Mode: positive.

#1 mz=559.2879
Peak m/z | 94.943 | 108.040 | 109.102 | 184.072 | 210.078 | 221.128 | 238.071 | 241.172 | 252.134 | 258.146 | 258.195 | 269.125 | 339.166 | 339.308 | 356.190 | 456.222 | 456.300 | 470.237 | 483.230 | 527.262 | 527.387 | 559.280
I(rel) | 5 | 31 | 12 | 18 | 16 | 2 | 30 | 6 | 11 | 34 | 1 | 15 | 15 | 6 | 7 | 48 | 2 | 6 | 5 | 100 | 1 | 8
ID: No confident match or formula. Retention 9.1 min.

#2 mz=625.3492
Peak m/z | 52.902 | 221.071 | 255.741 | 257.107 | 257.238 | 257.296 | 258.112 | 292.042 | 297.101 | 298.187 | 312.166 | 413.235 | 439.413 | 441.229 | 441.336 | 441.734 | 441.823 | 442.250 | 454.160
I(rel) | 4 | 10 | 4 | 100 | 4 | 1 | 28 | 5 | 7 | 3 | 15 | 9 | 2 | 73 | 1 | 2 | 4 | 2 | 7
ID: No confident match or formula. Retention 9.1 min.

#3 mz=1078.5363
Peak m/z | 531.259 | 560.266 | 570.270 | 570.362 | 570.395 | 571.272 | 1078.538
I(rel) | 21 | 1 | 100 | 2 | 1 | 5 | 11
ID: Unassigned. Retention 8.8 min.

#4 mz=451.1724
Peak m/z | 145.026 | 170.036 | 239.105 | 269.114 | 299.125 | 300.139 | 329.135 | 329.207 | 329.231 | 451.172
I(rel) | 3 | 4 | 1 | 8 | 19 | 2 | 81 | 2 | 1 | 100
ion | - | - | - | C15H18NaO3+ | C16H20NaO4+ | - | C17H22NaO5+ | - | - | precursor
ID: Ion C24H28NaO7+, likely [M+Na]+ of C24H28O7; structure open. Retention 8.7 min.
Candidates for C24H28O7 [M+Na]+, with the chance of each: 14-deacetyl astellolide A, CC(=O)OCC12CCCC(C)(CO)C1C(OC(=O)c1ccccc1)CC1=C2COC1=O 0.19; CC(=O)OCC1(C)CCCC2(CO)C3=C(CC(OC(=O)c4ccccc4)C12)C(=O)OC3 (in silico) 0.04; other 0.77

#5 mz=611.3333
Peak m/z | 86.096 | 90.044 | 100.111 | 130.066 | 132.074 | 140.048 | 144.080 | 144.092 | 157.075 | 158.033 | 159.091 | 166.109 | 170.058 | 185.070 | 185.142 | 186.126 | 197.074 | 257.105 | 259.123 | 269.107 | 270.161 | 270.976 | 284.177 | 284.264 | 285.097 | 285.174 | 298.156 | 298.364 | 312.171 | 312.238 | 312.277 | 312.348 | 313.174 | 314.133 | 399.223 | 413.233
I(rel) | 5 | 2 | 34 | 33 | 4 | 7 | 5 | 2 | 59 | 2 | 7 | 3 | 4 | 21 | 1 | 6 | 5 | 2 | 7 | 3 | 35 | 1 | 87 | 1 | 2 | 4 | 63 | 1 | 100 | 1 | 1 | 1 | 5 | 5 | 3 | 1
ion | C5H12N+ | - | C6H14N+ | - | - | C10H6N+ | C10H10N+ | - | C10H9N2+ | - | C10H11N2+ | - | - | C11H9N2O+ | - | C13H16N+ | - | - | C18H15N2+ | - | - | - | C19H24O2+• | - | - | - | - | - | - | - | - | - | - | - | - | -
ID: Ion formula C35H43N6O4+; adduct and structure open. Likely class: Indoles and derivatives. Retention 9.1 min.

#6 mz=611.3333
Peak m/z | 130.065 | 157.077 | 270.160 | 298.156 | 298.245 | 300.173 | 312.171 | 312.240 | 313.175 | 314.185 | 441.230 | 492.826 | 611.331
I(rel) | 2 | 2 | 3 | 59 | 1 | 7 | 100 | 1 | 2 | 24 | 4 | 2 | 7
ion | - | - | - | - | - | C22H22N+ | - | - | - | C18H24N3O2+ | - | - | precursor
ID: Ion C35H43N6O4+, likely [M+H]+ of C35H42N6O4; structure open. Likely class: Indoles and derivatives. Retention 9.1 min.

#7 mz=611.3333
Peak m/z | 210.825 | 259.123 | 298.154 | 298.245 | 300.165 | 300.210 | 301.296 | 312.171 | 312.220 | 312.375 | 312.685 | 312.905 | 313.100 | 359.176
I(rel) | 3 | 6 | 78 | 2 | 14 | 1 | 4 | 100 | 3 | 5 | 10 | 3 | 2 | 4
ion | - | C18H15N2+ | C17H20N3O2+ | - | C12H22N5O4+ | - | - | C18H22N3O2+ | - | - | - | - | - | C23H23N2O2+
ID: Ion C35H43N6O4+, likely [M+H]+ of C35H42N6O4; structure open. Likely class: Indoles and derivatives. Retention 9.2 min.

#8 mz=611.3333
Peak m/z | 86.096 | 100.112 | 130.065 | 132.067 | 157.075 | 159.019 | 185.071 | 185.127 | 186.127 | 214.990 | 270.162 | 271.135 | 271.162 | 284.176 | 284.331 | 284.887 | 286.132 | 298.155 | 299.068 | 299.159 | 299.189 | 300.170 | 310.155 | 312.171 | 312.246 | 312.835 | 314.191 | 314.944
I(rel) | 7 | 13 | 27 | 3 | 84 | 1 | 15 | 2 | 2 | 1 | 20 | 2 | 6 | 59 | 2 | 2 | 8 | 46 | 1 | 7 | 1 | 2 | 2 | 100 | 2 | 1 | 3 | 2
ion | C5H12N+ | C6H14N+ | C9H8N+ | - | C10H9N2+ | - | C11H9N2O+ | - | - | - | - | - | - | - | - | - | C19H16N3+ | C17H20N3O2+ | - | - | - | - | - | - | - | - | - | -
ID: Ion formula C35H43N6O4+; adduct and structure open. Likely class: Indoles and derivatives. Retention 9.1 min.

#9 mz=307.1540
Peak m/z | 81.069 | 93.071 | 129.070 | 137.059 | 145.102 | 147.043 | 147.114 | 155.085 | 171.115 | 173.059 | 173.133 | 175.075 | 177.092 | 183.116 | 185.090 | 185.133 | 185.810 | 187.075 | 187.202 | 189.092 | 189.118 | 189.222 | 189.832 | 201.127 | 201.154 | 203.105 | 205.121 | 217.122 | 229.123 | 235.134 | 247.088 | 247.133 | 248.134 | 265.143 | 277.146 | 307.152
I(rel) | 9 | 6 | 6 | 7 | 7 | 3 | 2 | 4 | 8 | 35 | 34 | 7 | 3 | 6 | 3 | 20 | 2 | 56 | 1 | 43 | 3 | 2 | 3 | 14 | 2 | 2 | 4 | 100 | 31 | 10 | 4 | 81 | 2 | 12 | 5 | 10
ion | C6H9+ | - | C10H9+ | C8H9O2+ | - | - | - | C12H11+ | - | C11H9O2+ | - | C11H11O2+ | - | C14H15+ | - | C14H17+ | - | C12H11O2+ | - | - | - | - | - | C14H17O+ | - | - | - | C14H17O2+ (C3H6O3 lost) | - | - | - | C15H19O3+ (C2H4O2 lost) | - | C15H21O4+ (C2H2O lost) | - | precursor
ID: Ion C17H23O5+, likely [M+H]+ of C17H22O5; structure open. Retention 8.7 min.

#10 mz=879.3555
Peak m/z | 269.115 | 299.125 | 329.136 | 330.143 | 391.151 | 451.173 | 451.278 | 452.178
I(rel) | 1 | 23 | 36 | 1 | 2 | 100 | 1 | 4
ion | - | C16H20NaO4+ | C17H22NaO5+ | - | - | - | - | -
ID: Ion formula C48H56NaO14+; adduct and structure open. Retention 8.7 min.

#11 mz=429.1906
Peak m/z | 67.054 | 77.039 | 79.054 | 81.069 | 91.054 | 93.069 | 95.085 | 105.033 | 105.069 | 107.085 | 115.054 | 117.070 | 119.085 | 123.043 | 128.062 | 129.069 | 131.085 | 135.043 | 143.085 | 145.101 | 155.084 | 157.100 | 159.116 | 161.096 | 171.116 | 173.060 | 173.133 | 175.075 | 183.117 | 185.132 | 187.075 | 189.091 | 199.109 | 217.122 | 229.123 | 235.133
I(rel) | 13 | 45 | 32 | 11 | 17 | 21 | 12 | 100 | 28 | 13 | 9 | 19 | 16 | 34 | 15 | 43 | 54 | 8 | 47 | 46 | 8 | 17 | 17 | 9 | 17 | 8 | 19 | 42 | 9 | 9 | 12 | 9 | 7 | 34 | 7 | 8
ion | C5H7+ | C6H5+ | C6H7+ | C6H9+ | C7H7+ | C7H9+ | C7H11+ | C7H5O+ | C8H9+ | C8H11+ | C9H7+ | C9H9+ | C9H11+ | C7H7O2+ | C10H8+• | C10H9+ | C10H11+ | - | C11H11+ | C11H13+ | - | C12H13+ | C12H15+ | C11H13O+ | C13H15+ | C11H9O2+ | - | C11H11O2+ | C14H15+ | C14H17+ | C12H11O2+ | C12H13O2+ | - | C14H17O2+ | C15H17O2+ | C14H19O3+
ID: Ion C24H29O7+, likely [M+H]+ of C24H28O7; structure open. Retention 8.7 min.
Candidates for C24H28O7 [M+H]+, with the chance of each: 14-deacetyl astellolide A, CC(=O)OCC12CCCC(C)(CO)C1C(OC(=O)c1ccccc1)CC1=C2COC1=O 0.44; CC(=O)OCC1(C)CCCC2(CO)C3=C(CC(OC(=O)c4ccccc4)C12)C(=O)OC3 (in silico) 0.03; other 0.53

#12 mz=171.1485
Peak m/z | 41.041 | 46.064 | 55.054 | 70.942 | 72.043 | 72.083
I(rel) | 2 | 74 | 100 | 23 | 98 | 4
ion | - | C2H8N+ | C4H7+ | - | - | -
ID: Ion C9H19N2O+, likely [M+H]+ of C9H18N2O; structure open. Likely class: Organic carbonic acids and derivatives. Retention 9.2 min.
Candidates for C9H18N2O [M+H]+, with the chance of each: 3-Cyclohexyl-1,1-dimethylurea, CN(C)C(=O)NC1CCCCC1 0.28; other 0.72

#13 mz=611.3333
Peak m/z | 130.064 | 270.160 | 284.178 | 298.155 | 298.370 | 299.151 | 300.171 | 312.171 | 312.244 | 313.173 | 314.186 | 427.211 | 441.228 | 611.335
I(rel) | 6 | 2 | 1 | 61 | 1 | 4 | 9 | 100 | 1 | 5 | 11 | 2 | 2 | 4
ion | C9H8N+ | - | - | C17H20N3O2+ | - | - | C17H22N3O2+ | C18H22N3O2+ | - | - | C18H24N3O2+ | - | - | precursor
ID: Ion formula C35H43N6O4+; adduct and structure open. Likely class: Indoles and derivatives. Retention 9.1 min.

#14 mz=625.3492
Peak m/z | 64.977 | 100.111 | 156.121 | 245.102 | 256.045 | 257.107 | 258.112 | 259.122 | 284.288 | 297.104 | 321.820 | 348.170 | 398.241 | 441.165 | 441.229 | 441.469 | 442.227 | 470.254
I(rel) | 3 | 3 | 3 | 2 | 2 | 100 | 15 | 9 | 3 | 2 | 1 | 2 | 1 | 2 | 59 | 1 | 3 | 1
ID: No confident match or formula. Retention 9.2 min.

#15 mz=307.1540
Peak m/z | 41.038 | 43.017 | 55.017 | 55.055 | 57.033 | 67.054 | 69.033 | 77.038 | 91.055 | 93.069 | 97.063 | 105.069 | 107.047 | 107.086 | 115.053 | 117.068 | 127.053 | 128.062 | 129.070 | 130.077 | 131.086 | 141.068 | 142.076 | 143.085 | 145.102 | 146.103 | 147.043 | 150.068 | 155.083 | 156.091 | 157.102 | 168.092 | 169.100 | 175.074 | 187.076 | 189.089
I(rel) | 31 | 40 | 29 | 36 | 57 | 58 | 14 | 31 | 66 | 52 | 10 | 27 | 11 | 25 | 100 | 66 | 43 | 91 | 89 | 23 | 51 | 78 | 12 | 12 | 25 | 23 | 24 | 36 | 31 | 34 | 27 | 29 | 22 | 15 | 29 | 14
ion | C3H5+ | C2H3O+ | C3H3O+ | C4H7+ | C3H5O+ | C5H7+ | C4H5O+ | C6H5+ | C7H7+ | C7H9+ | - | C8H9+ | - | C8H11+ | C9H7+ | - | C10H7+ | C10H8+• | C10H9+ | C10H10+• | C10H11+ | - | - | C11H11+ | - | - | C9H7O2+ | C9H10O2+• | - | - | C12H13+ | - | C13H13+ | C11H11O2+ | C12H11O2+ | -
ID: Ion formula C17H23O5+; adduct and structure open. Retention 8.7 min.

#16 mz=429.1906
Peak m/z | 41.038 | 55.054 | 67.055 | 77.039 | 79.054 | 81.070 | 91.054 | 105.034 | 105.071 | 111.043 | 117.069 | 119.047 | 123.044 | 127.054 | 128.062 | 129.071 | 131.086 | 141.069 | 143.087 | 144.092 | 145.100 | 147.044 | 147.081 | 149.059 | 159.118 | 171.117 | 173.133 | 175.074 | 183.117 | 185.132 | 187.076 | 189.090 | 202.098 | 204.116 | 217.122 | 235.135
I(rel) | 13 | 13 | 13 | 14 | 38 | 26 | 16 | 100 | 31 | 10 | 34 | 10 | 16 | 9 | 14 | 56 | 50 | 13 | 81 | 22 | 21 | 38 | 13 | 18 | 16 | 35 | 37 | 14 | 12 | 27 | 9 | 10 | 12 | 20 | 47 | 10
ion | C3H5+ | C4H7+ | C5H7+ | - | C6H7+ | C6H9+ | C7H7+ | C7H5O+ | - | C6H7O2+ | C9H9+ | - | C7H7O2+ | C10H7+ | C10H8+• | - | C10H11+ | C11H9+ | - | - | C11H13+ | C9H7O2+ | C10H11O+ | C9H9O2+ | - | C13H15+ | C13H17+ | - | C14H15+ | C14H17+ | C12H11O2+ | C12H13O2+ | C13H14O2+• | - | C14H17O2+ | -
ID: Ion C24H29O7+, likely [M+H]+ of C24H28O7; structure open. Retention 8.7 min.
Candidates for C24H28O7 [M+H]+, with the chance of each: 14-deacetyl astellolide A, CC(=O)OCC12CCCC(C)(CO)C1C(OC(=O)c1ccccc1)CC1=C2COC1=O 0.44; CC(=O)OCC1(C)CCCC2(CO)C3=C(CC(OC(=O)c4ccccc4)C12)C(=O)OC3 (in silico) 0.03; other 0.53

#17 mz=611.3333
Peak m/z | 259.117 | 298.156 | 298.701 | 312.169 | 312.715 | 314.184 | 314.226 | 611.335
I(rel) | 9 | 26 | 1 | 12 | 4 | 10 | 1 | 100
ion | C13H15N4O2+ | - | - | - | - | - | - | precursor
ID: Ion formula C35H43N6O4+; adduct and structure open. Likely class: Indoles and derivatives. Retention 9.2 min.

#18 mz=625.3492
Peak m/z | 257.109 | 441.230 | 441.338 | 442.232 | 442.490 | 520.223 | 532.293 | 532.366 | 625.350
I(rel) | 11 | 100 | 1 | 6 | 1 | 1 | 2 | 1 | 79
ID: Unassigned. Retention 9.0 min.

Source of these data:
Source: Aspergillus section Flavi
Acquired on: Agilent Quadrupole Time-of-Flight LC/MS
Study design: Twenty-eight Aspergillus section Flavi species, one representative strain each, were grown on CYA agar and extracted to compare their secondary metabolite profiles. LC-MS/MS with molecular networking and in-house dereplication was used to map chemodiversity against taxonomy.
Time: 7 days
Medium: Czapek yeast agar (CYA)
Extract: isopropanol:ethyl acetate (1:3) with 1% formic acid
Material: agar culture plugs
Data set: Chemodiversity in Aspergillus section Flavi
